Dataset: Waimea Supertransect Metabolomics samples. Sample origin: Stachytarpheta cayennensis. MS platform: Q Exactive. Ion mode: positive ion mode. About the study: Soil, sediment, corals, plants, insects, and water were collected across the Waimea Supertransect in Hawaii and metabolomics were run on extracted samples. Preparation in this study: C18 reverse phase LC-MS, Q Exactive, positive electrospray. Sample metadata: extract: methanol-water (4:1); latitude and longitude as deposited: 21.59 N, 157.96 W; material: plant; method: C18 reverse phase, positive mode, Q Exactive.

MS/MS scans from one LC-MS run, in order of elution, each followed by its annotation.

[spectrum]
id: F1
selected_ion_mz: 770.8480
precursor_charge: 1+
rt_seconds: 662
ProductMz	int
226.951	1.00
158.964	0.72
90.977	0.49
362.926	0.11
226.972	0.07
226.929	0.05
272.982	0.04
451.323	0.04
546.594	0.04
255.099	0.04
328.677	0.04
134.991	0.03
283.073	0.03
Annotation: No confident match or formula.

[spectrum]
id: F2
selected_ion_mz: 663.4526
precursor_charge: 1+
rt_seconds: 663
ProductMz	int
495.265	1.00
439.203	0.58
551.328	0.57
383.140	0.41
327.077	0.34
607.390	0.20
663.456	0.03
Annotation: Not annotated.

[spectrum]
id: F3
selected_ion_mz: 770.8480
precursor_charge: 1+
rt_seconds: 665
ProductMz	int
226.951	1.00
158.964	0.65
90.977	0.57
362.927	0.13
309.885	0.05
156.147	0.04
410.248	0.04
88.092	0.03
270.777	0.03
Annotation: Unassigned.

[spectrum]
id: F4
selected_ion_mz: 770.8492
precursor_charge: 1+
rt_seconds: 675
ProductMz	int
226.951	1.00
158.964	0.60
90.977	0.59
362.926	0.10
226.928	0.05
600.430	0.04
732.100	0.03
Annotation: Unknown.

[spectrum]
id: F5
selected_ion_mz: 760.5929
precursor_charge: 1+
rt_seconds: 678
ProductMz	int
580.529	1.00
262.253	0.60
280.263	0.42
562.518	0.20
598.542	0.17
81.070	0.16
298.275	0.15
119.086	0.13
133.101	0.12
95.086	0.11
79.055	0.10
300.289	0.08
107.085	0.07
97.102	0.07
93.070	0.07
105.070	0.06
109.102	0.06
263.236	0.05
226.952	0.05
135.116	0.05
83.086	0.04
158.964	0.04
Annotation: Likely formula C42H81NO10 ([M+H]+, ion C42H82NO10+). Confidence 0.97.
Peaks: m/z 598.542 C36H72NO5+; m/z 580.529 C36H70NO4+; m/z 298.275 C18H36NO2+; m/z 280.263 C18H34NO+; m/z 263.236 C18H31O+; m/z 262.253 C18H32N+; m/z 135.116 C10H15+; m/z 133.101 C10H13+; m/z 119.086 C9H11+; m/z 109.102 C8H13+; m/z 107.085 C8H11+; m/z 105.070 C8H9+; m/z 97.102 C7H13+; m/z 95.086 C7H11+; m/z 93.070 C7H9+; m/z 83.086 C6H11+; m/z 81.070 C6H9+; m/z 79.055 C6H7+

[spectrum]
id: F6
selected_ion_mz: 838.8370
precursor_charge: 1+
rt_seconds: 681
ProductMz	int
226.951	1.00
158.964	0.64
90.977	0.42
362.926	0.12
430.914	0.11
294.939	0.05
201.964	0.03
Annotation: No annotation.

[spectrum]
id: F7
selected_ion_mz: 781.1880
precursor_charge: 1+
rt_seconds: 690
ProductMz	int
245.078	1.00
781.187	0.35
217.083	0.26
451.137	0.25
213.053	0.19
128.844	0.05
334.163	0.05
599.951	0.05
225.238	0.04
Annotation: No confident match or formula.

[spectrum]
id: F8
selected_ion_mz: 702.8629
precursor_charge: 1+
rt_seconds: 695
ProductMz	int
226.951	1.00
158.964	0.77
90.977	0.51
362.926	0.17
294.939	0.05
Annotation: Unknown.

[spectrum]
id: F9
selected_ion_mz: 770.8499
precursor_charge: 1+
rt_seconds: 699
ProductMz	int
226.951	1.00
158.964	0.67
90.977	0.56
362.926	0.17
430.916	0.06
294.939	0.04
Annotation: Unassigned.

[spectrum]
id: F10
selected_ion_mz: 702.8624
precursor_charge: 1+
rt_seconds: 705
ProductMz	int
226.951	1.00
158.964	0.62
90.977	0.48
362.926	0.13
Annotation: No confident match or formula.

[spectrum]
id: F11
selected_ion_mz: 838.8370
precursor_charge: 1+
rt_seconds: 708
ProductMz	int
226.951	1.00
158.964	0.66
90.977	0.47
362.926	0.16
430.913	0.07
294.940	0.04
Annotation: Unknown.

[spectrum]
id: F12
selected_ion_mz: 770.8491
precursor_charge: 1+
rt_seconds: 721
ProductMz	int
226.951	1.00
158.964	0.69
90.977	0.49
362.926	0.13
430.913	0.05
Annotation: No confident match or formula.
